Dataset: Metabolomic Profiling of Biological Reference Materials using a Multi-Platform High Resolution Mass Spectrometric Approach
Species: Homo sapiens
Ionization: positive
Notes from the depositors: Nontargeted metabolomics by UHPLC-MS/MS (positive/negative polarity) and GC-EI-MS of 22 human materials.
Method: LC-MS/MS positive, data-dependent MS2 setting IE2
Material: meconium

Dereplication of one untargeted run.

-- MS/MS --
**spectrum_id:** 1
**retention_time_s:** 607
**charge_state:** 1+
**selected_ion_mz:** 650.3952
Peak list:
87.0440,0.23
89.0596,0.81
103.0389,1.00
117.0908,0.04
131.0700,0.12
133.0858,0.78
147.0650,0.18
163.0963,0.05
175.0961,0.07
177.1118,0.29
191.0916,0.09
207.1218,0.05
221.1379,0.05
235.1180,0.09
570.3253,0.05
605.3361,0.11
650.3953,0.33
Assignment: Likely formula C28H56O15 ([M+NH4]+, ion C28H60NO15+). Confidence 0.98.
Possible structures for C28H56O15 [M+NH4]+ (probability): CCOC(=O)COCCOCCOCCOCCOCCOCCOCCOCCOCCOCCOCCOCCO (in silico) (0.06) | COC(=O)CCOCCOCCOCCOCCOCCOCCOCCOCCOCCOCCOCCOCCO (0.04) | not listed (0.90)
Assigned peaks: 87.0440 C4H7O2+ | 89.0596 C4H9O2+ | 103.0389 C4H7O3+ | 117.0908 C6H13O2+ | 131.0700 C6H11O3+ | 133.0858 C6H13O3+ | 147.0650 C6H11O4+ | 163.0963 C7H15O4+ | 175.0961 C8H15O4+ | 177.1118 C8H17O4+ | 191.0916 C8H15O5+ | 207.1218 C9H19O5+ | 221.1379 C10H21O5+ | 235.1180 C10H19O6+ | 605.3361 C26H53O15+ (loss of C2H7N) | 650.3953 C28H60NO15+ (precursor)

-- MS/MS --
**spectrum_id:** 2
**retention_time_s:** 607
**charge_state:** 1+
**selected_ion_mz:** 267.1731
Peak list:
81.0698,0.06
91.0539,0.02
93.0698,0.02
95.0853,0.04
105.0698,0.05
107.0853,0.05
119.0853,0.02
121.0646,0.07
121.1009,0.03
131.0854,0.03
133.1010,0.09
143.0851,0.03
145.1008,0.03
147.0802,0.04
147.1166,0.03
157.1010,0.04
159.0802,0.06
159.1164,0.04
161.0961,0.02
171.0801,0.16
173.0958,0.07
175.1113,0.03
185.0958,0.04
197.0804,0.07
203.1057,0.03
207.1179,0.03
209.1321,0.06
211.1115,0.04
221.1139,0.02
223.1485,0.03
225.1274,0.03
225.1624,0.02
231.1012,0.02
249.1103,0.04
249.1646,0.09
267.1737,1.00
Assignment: The ion is C19H23O+. Confidence 1.00.
Assigned peaks: 81.0698 C6H9+ (loss of C13H14O) | 91.0539 C7H7+ (loss of C12H16O) | 93.0698 C7H9+ (loss of C12H14O) | 95.0853 C7H11+ (loss of C12H12O) | 105.0698 C8H9+ (loss of C11H14O) | 107.0853 C8H11+ (loss of C11H12O) | 119.0853 C9H11+ (loss of C10H12O) | 121.0646 C8H9O+ (loss of C11H14) | 121.1009 C9H13+ (loss of C10H10O) | 131.0854 C10H11+ (loss of C9H12O) | 133.1010 C10H13+ (loss of C9H10O) | 143.0851 C11H11+ (loss of C8H12O) | 145.1008 C11H13+ (loss of C8H10O) | 147.0802 C10H11O+ (loss of C9H12) | 147.1166 C11H15+ (loss of C8H8O) | 157.1010 C12H13+ (loss of C7H10O) | 159.0802 C11H11O+ (loss of C8H12) | 159.1164 C12H15+ (loss of C7H8O) | 161.0961 C11H13O+ (loss of C8H10) | 171.0801 C12H11O+ (loss of C7H12) | 173.0958 C12H13O+ (loss of C7H10) | 175.1113 C12H15O+ (loss of C7H8) | 185.0958 C13H13O+ (loss of C6H10) | 209.1321 C16H17+ (loss of C3H6O) | 211.1115 C15H15O+ (loss of C4H8) | 223.1485 C17H19+ (loss of C2H4O) | 225.1274 C16H17O+ (loss of C3H6) | 267.1737 C19H23O+ (precursor)

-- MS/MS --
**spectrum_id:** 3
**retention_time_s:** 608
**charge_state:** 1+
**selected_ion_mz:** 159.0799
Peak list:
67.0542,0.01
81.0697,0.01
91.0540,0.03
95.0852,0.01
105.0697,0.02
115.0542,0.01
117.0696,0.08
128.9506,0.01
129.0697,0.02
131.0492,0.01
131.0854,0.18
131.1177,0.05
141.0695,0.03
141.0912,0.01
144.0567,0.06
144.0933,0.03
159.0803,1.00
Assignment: The ion is C11H11O+. Confidence 0.98.
Assigned peaks: 67.0542 C5H7+ (loss of C6H4O) | 91.0540 C7H7+ (loss of C4H4O) | 105.0697 C8H9+ (loss of C3H2O) | 115.0542 C9H7+ (loss of C2H4O) | 117.0696 C9H9+ (loss of C2H2O) | 129.0697 C10H9+ (loss of CH2O) | 131.0492 C9H7O+ (loss of C2H4) | 131.0854 C10H11+ (loss of CO) | 141.0695 C11H9+ (loss of H2O) | 144.0567 C10H8O+• | 159.0803 C11H11O+ (precursor)

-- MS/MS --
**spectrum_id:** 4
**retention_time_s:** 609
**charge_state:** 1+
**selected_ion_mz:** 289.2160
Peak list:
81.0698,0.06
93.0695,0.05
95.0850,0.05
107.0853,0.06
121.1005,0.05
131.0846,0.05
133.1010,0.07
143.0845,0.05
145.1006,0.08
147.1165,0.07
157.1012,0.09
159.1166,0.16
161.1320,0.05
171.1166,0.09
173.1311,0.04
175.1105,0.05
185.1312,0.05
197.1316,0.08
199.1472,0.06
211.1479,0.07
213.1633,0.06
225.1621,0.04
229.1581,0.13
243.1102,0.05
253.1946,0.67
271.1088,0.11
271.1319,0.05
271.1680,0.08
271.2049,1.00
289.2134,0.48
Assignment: The ion is C19H29O2+. Confidence 1.00.
Assigned peaks: 81.0698 C6H9+ | 93.0695 C7H9+ (loss of C12H20O2) | 95.0850 C7H11+ (loss of C12H18O2) | 107.0853 C8H11+ (loss of C11H18O2) | 121.1005 C9H13+ (loss of C10H16O2) | 131.0846 C10H11+ (loss of C9H18O2) | 133.1010 C10H13+ (loss of C9H16O2) | 143.0845 C11H11+ (loss of C8H18O2) | 145.1006 C11H13+ (loss of C8H16O2) | 147.1165 C11H15+ (loss of C8H14O2) | 157.1012 C12H13+ (loss of C7H16O2) | 159.1166 C12H15+ (loss of C7H14O2) | 161.1320 C12H17+ (loss of C7H12O2) | 171.1166 C13H15+ (loss of C6H14O2) | 199.1472 C15H19+ (loss of C4H10O2) | 211.1479 C16H19+ (loss of C3H10O2) | 213.1633 C16H21+ (loss of C3H8O2) | 229.1581 C16H21O+ (loss of C3H8O) | 253.1946 C19H25+ (loss of 2 H2O) | 271.2049 C19H27O+ (loss of H2O) | 289.2134 C19H29O2+ (precursor)

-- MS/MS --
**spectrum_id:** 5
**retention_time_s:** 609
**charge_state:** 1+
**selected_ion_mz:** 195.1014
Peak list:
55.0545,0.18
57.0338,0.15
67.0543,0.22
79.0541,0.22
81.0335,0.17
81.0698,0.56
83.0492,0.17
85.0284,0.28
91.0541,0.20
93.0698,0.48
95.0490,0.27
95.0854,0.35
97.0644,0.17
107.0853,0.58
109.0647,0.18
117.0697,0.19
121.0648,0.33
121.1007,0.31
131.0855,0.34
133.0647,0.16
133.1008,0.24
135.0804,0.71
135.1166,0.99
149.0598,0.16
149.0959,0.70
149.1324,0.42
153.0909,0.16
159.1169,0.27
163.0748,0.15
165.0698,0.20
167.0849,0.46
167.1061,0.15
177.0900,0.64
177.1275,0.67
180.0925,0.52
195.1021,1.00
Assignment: The ion is C11H15O3+. Confidence 1.00.
Assigned peaks: 55.0545 C4H7+ (loss of C7H8O3) | 57.0338 C3H5O+ (loss of C8H10O2) | 67.0543 C5H7+ (loss of C6H8O3) | 79.0541 C6H7+ (loss of C5H8O3) | 81.0335 C5H5O+ (loss of C6H10O2) | 81.0698 C6H9+ (loss of C5H6O3) | 83.0492 C5H7O+ (loss of C6H8O2) | 85.0284 C4H5O2+ (loss of C7H10O) | 91.0541 C7H7+ (loss of C4H8O3) | 93.0698 C7H9+ (loss of C4H6O3) | 95.0490 C6H7O+ (loss of C5H8O2) | 95.0854 C7H11+ (loss of C4H4O3) | 97.0644 C6H9O+ (loss of C5H6O2) | 107.0853 C8H11+ (loss of C3H4O3) | 109.0647 C7H9O+ (loss of C4H6O2) | 117.0697 C9H9+ (loss of C2H6O3) | 121.0648 C8H9O+ (loss of C3H6O2) | 121.1007 C9H13+ (loss of C2H2O3) | 131.0855 C10H11+ (loss of CH2O2 + H2O) | 133.0647 C9H9O+ (loss of C2H6O2) | 133.1008 C10H13+ (loss of CH2O3) | 135.0804 C9H11O+ (loss of C2H4O2) | 149.0598 C9H9O2+ (loss of C2H6O) | 149.0959 C10H13O+ (loss of CH2O2) | 153.0909 C9H13O2+ (loss of C2H2O) | 163.0748 C10H11O2+ (loss of CH4O) | 167.1061 C10H15O2+ (loss of CO) | 177.0900 C11H13O2+ (loss of H2O) | 195.1021 C11H15O3+ (precursor)

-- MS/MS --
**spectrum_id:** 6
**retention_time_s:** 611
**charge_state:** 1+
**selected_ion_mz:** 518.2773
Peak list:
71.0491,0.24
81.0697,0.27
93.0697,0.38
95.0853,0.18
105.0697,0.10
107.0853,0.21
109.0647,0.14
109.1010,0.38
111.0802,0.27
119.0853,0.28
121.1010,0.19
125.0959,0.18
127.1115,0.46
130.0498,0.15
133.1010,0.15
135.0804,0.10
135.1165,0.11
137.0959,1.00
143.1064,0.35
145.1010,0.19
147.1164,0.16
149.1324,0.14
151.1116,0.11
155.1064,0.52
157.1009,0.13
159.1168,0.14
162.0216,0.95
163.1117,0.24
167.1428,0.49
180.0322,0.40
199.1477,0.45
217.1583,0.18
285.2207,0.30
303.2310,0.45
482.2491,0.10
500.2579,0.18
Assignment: The ion is C25H44NO8S+. Confidence 0.96.
Assigned peaks: 71.0491 C4H7O+ | 81.0697 C6H9+ | 93.0697 C7H9+ | 95.0853 C7H11+ | 105.0697 C8H9+ | 107.0853 C8H11+ | 109.0647 C7H9O+ | 109.1010 C8H13+ | 111.0802 C7H11O+ | 119.0853 C9H11+ | 121.1010 C9H13+ | 125.0959 C8H13O+ | 127.1115 C8H15O+ | 130.0498 C5H8NO3+ | 133.1010 C10H13+ | 135.0804 C9H11O+ | 135.1165 C10H15+ | 137.0959 C9H13O+ | 143.1064 C8H15O2+ | 145.1010 C11H13+ | 147.1164 C11H15+ | 149.1324 C11H17+ | 151.1116 C10H15O+ | 155.1064 C9H15O2+ | 157.1009 C12H13+ | 159.1168 C12H15+ | 162.0216 C5H8NO3S+ | 163.1117 C11H15O+ | 167.1428 C11H19O+ | 180.0322 C5H10NO4S+ | 199.1477 C15H19+ | 217.1583 C15H21O+ | 285.2207 C20H29O+ | 303.2310 C20H31O2+

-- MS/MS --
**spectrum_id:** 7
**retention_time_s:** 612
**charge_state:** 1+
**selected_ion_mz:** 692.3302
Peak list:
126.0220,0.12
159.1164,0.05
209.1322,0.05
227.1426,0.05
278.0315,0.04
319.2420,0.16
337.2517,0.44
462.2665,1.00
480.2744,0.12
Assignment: Likely formula C32H53NO13S ([M+H]+, ion C32H54NO13S+). Likely class: Steroids and steroid derivatives. Confidence 0.93.
Possible structures for C32H53NO13S [M+H]+ (probability): CC(CCC(=O)NCCS(=O)(=O)O)C1CCC2C3C(O)CC4CC(OC5OC(C(=O)O)C(O)C(O)C5O)CCC4(C)C3CC(O)C12C (in silico) (0.17) | not listed (0.83)
Assigned peaks: 126.0220 C2H8NO3S+ | 159.1164 C12H15+ | 209.1322 C16H17+ | 227.1426 C16H19O+ | 278.0315 C9H12NO7S+ | 319.2420 C24H31+ | 337.2517 C24H33O+ | 462.2665 C26H40NO4S+ | 480.2744 C29H38NO5+

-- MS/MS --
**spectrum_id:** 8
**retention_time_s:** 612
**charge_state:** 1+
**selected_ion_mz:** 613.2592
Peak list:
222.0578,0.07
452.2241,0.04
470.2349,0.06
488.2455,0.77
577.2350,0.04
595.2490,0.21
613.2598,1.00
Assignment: Formula C38H33FN4O3 ([M+H]+), rings plus double bonds: 24. No structure assigned.
Assigned peaks: 488.2455 C33H32N2O2+• | 595.2490 C38H32FN4O2+ (loss of H2O) | 613.2598 C38H34FN4O3+ (precursor)

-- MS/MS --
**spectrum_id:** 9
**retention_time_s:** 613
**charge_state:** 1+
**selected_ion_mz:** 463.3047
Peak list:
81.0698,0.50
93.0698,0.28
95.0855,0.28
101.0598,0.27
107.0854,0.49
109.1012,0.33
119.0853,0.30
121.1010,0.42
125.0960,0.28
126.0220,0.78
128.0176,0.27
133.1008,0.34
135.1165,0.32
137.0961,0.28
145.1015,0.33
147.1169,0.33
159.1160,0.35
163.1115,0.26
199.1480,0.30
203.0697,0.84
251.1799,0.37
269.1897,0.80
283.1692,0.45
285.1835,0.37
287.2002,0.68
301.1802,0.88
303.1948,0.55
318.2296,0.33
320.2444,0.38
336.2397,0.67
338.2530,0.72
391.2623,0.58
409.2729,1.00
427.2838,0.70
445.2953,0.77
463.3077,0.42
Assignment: The ion is C27H43O6+. Confidence 0.98.
Assigned peaks: 81.0698 C6H9+ | 93.0698 C7H9+ | 95.0855 C7H11+ | 101.0598 C5H9O2+ | 107.0854 C8H11+ | 109.1012 C8H13+ | 119.0853 C9H11+ | 121.1010 C9H13+ | 125.0960 C8H13O+ | 133.1008 C10H13+ | 135.1165 C10H15+ | 137.0961 C9H13O+ | 145.1015 C11H13+ | 147.1169 C11H15+ | 159.1160 C12H15+ | 163.1115 C11H15O+ | 199.1480 C15H19+ | 203.0697 C12H11O3+ | 251.1799 C19H23+ | 269.1897 C19H25O+ (loss of C8H18O5) | 285.1835 C19H25O2+ (loss of C8H18O4) | 287.2002 C19H27O2+ (loss of C8H16O4) | 301.1802 C19H25O3+ (loss of C8H18O3) | 303.1948 C19H27O3+ (loss of C8H16O3) | 391.2623 C27H35O2+ (loss of H8O4) | 409.2729 C27H37O3+ (loss of 3 H2O) | 427.2838 C27H39O4+ (loss of 2 H2O) | 445.2953 C27H41O5+ (loss of H2O) | 463.3077 C27H43O6+ (precursor)

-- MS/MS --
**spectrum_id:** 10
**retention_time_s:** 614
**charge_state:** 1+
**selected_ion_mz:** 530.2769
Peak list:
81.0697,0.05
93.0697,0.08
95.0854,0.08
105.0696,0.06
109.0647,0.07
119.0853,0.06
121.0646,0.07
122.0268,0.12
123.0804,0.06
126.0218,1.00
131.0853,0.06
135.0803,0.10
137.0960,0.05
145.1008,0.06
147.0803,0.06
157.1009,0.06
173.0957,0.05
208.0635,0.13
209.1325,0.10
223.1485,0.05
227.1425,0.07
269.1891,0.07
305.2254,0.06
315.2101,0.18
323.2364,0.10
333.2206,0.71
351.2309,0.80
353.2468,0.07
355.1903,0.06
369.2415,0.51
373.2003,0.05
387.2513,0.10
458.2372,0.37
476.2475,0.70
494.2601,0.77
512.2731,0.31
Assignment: Likely formula C26H43NO8S ([M+H]+, ion C26H44NO8S+). Likely class: Steroids and steroid derivatives. Confidence 0.94.
Possible structures for C26H43NO8S [M+H]+ (probability): CC(C=CC(=O)NCCS(=O)(=O)O)C1CCC2C3C(O)C(O)C4CC(O)CCC4(C)C3CC(O)C12C (0.27) | CC(C=CC(=O)NCCS(=O)(=O)O)C1CCC2C3C(O)C(O)C4CC(O)C(O)CC4(C)C3CCC12C (in silico) (0.03) | not listed (0.70)
Assigned peaks: 81.0697 C6H9+ | 93.0697 C7H9+ | 95.0854 C7H11+ | 105.0696 C8H9+ | 109.0647 C7H9O+ | 119.0853 C9H11+ | 121.0646 C8H9O+ | 122.0268 C3H8NO2S+ | 123.0804 C8H11O+ | 126.0218 C2H8NO3S+ | 131.0853 C10H11+ | 135.0803 C9H11O+ | 137.0960 C9H13O+ | 145.1008 C11H13+ | 147.0803 C10H11O+ | 157.1009 C12H13+ | 173.0957 C12H13O+ | 208.0635 C7H14NO4S+ | 209.1325 C16H17+ | 223.1485 C17H19+ | 227.1425 C16H19O+ | 269.1891 C19H25O+ | 305.2254 C23H29+ | 315.2101 C24H27+ | 323.2364 C23H31O+ | 333.2206 C24H29O+ (loss of C2H15NO7S) | 351.2309 C24H31O2+ (loss of C2H13NO6S) | 353.2468 C24H33O2+ (loss of C2H11NO6S) | 369.2415 C24H33O3+ (loss of C2H11NO5S) | 387.2513 C24H35O4+ (loss of C2H9NO4S) | 476.2475 C26H38NO5S+ (loss of 3 H2O)

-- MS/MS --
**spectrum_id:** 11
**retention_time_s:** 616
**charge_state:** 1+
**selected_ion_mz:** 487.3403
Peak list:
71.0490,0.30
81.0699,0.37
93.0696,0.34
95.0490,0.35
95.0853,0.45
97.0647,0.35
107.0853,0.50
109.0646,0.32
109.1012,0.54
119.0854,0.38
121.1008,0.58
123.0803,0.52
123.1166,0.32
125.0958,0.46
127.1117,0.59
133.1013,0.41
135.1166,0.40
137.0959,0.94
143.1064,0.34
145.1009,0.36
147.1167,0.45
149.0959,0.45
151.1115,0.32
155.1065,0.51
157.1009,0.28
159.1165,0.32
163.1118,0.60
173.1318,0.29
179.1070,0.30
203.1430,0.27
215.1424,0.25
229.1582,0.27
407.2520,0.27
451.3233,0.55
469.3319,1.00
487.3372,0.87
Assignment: Unassigned.

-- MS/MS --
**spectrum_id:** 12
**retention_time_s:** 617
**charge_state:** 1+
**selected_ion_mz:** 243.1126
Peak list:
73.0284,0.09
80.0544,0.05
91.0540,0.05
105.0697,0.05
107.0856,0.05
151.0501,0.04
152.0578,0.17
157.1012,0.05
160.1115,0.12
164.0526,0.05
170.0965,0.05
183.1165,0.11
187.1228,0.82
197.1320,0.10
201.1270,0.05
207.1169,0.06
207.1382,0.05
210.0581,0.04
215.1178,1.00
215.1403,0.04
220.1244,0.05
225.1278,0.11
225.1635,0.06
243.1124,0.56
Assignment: The ion is C14H15N2O2+. Confidence 0.99.
Possible structures (probability): cyclo(6,7-en-Pro-Phe), O=C1NC(Cc2ccccc2)C(=O)N2CCC=C12 as [M+H]+ (0.12) | Penicillatide B, O=C1NC(O)(Cc2ccccc2)C(=O)N2CCCC12 as [M+H-H2O]+ (0.03) | not listed (0.85)
Assigned peaks: 73.0284 C3H5O2+ (loss of C11H10N2) | 91.0540 C7H7+ (loss of C7H8N2O2) | 105.0697 C8H9+ (loss of C6H6N2O2) | 107.0856 C8H11+ (loss of C6H4N2O2) | 151.0501 C7H7N2O2+ (loss of C7H8) | 152.0578 C7H8N2O2+• | 157.1012 C12H13+ (loss of C2H2N2O2) | 160.1115 C11H14N+ (loss of C3HNO2) | 170.0965 C12H12N+ (loss of C2H3NO2) | 187.1228 C12H15N2+ (loss of C2O2) | 215.1178 C13H15N2O+ (loss of CO) | 243.1124 C14H15N2O2+ (precursor)

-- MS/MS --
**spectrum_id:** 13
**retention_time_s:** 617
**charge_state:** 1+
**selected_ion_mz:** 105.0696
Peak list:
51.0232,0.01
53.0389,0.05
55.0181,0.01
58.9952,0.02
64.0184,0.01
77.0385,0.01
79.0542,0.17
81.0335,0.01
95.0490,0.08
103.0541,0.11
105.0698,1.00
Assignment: The ion is C8H9+. May be an in-source fragment. Confidence 1.00.
Assigned peaks: 51.0232 C4H3+ (loss of C4H6) | 53.0389 C4H5+ (loss of C4H4) | 77.0385 C6H5+ (loss of C2H4) | 79.0542 C6H7+ (loss of C2H2) | 105.0698 C8H9+ (precursor)

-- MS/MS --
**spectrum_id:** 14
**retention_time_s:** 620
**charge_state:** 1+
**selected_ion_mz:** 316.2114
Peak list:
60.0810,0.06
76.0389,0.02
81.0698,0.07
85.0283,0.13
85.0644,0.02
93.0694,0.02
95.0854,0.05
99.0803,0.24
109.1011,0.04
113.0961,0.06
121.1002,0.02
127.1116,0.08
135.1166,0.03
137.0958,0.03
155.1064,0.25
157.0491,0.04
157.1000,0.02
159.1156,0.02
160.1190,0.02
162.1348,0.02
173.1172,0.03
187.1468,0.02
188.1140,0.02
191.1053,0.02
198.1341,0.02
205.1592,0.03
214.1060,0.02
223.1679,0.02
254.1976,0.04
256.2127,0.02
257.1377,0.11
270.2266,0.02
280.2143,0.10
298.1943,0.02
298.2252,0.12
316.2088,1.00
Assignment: CAR 9:1;O, C16H29NO5, [M+H]+; acylcarnitine by its class-specific fragments.
Assigned peaks: 60.0810 C3H10N+ | 76.0389 C2H6NO2+ | 81.0698 C6H9+ | 85.0283 C4H5O2+ | 85.0644 C5H9O+ | 93.0694 C7H9+ | 95.0854 C7H11+ | 99.0803 C6H11O+ | 109.1011 C8H13+ | 113.0961 C7H13O+ | 121.1002 C9H13+ (loss of C7H17NO5) | 127.1116 C8H15O+ (loss of C8H15NO4) | 135.1166 C10H15+ (loss of C6H15NO5) | 137.0958 C9H13O+ (loss of C7H17NO4) | 155.1064 C9H15O2+ (loss of C7H15NO3) | 157.0491 C7H9O4+ (loss of C9H21NO) | 173.1172 C9H17O3+ (loss of C7H13NO2) | 205.1592 C14H21O+ (loss of C2H9NO4) | 257.1377 C13H21O5+ (loss of C3H9N) | 316.2088 C16H30NO5+ (precursor)

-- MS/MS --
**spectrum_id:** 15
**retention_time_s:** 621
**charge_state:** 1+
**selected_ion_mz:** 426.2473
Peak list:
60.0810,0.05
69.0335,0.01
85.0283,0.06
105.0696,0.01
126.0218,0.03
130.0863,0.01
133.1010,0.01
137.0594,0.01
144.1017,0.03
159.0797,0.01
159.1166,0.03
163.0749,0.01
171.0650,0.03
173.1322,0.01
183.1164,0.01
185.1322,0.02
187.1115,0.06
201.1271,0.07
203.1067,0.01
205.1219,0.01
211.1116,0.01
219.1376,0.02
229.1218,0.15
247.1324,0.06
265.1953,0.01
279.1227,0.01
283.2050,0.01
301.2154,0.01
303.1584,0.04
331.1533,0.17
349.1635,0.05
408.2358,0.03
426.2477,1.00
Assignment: Best ion formula, uncertain: C22H36NO7+. Confidence 0.88.
Assigned peaks: 60.0810 C3H10N+ | 69.0335 C4H5O+ | 85.0283 C4H5O2+ | 105.0696 C8H9+ | 130.0863 C6H12NO2+ | 133.1010 C10H13+ | 137.0594 C8H9O2+ | 144.1017 C7H14NO2+ | 159.0797 C11H11O+ | 159.1166 C12H15+ | 163.0749 C10H11O2+ | 171.0650 C8H11O4+ | 173.1322 C13H17+ | 183.1164 C14H15+ | 185.1322 C14H17+ | 187.1115 C13H15O+ | 201.1271 C14H17O+ | 203.1067 C13H15O2+ | 205.1219 C13H17O2+ | 211.1116 C15H15O+ | 219.1376 C14H19O2+ | 229.1218 C15H17O2+ (loss of C7H19NO5) | 247.1324 C15H19O3+ (loss of C7H17NO4) | 265.1953 C20H25+ (loss of C2H11NO7) | 279.1227 C15H19O5+ (loss of C7H17NO2) | 283.2050 C20H27O+ (loss of C2H9NO6) | 301.2154 C20H29O2+ (loss of C2H7NO5) | 331.1533 C19H23O5+ (loss of C3H13NO2) | 349.1635 C19H25O6+ (loss of C3H11NO) | 426.2477 C22H36NO7+ (precursor)

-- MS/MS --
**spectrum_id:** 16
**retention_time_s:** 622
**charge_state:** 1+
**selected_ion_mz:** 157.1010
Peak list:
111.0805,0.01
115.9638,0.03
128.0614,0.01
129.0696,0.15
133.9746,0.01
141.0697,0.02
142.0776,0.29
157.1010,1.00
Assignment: The ion is C12H13+. Confidence 1.00.
Assigned peaks: 129.0696 C10H9+ (loss of C2H4) | 141.0697 C11H9+ (loss of CH4) | 142.0776 C11H10+• | 157.1010 C12H13+ (precursor)

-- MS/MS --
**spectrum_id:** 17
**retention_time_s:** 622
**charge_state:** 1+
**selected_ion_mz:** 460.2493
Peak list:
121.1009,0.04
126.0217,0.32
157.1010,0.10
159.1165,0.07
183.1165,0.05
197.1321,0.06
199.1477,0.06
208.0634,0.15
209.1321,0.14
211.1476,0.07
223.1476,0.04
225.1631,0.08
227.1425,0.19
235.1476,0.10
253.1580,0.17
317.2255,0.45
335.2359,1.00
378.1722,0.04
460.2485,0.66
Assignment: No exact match. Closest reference: a known compound, CC(CCC(=O)NCCS(=O)(=O)O)C1CCC2C3C(O)CC4CC(=O)CCC4(C)C3CC(O)C12C ([M+H-2H2O]+ 478.2622), shifted by -18.0106 (-H2O). Ion formula C26H38NO4S+. The formula is firmer than the structure.
Assigned peaks: 126.0217 C2H8NO3S+ | 157.1010 C12H13+ | 159.1165 C12H15+ | 183.1165 C14H15+ | 197.1321 C15H17+ | 199.1477 C15H19+ | 208.0634 C7H14NO4S+ | 209.1321 C16H17+ | 211.1476 C16H19+ | 223.1476 C17H19+ | 225.1631 C17H21+ | 227.1425 C16H19O+ | 235.1476 C18H19+ | 253.1580 C18H21O+ | 317.2255 C24H29+ (loss of C2H9NO4S) | 335.2359 C24H31O+ (loss of C2H7NO3S) | 460.2485 C26H38NO4S+ (precursor)

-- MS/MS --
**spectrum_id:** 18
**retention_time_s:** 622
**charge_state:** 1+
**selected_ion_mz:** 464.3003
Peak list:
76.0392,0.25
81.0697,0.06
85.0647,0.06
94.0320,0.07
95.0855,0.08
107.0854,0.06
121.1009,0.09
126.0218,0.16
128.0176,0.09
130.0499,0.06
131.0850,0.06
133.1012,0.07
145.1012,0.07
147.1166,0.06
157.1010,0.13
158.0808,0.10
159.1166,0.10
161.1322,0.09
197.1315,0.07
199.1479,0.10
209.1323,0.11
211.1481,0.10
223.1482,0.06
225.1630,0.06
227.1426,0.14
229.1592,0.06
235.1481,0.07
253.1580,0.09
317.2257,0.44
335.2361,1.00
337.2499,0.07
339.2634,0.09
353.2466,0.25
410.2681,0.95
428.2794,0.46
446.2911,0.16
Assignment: Likely formula C26H41NO6 ([M+H]+, ion C26H42NO6+). Confidence 0.93.
Possible structures for C26H41NO6 [M+H]+ (probability): 7-oxo-glycodeoxycholate, CC(CCC(=O)NCC(=O)O)C1CCC2C3C(=O)CC4CC(O)CCC4(C)C3CC(O)C12C (0.50) | not listed (0.50)
Assigned peaks: 76.0392 C2H6NO2+ | 81.0697 C6H9+ | 85.0647 C5H9O+ | 95.0855 C7H11+ | 107.0854 C8H11+ | 121.1009 C9H13+ | 130.0499 C5H8NO3+ | 131.0850 C10H11+ | 133.1012 C10H13+ | 145.1012 C11H13+ | 147.1166 C11H15+ | 157.1010 C12H13+ | 158.0808 C7H12NO3+ | 159.1166 C12H15+ | 161.1322 C12H17+ | 197.1315 C15H17+ | 199.1479 C15H19+ | 209.1323 C16H17+ | 211.1481 C16H19+ | 223.1482 C17H19+ | 225.1630 C17H21+ | 227.1426 C16H19O+ | 229.1592 C16H21O+ | 235.1481 C18H19+ | 253.1580 C18H21O+ | 317.2257 C24H29+ (loss of C2H13NO6) | 335.2361 C24H31O+ (loss of C2H11NO5) | 353.2466 C24H33O2+ (loss of C2H9NO4) | 410.2681 C26H36NO3+ (loss of 3 H2O) | 428.2794 C26H38NO4+ (loss of 2 H2O) | 446.2911 C26H40NO5+ (loss of H2O)
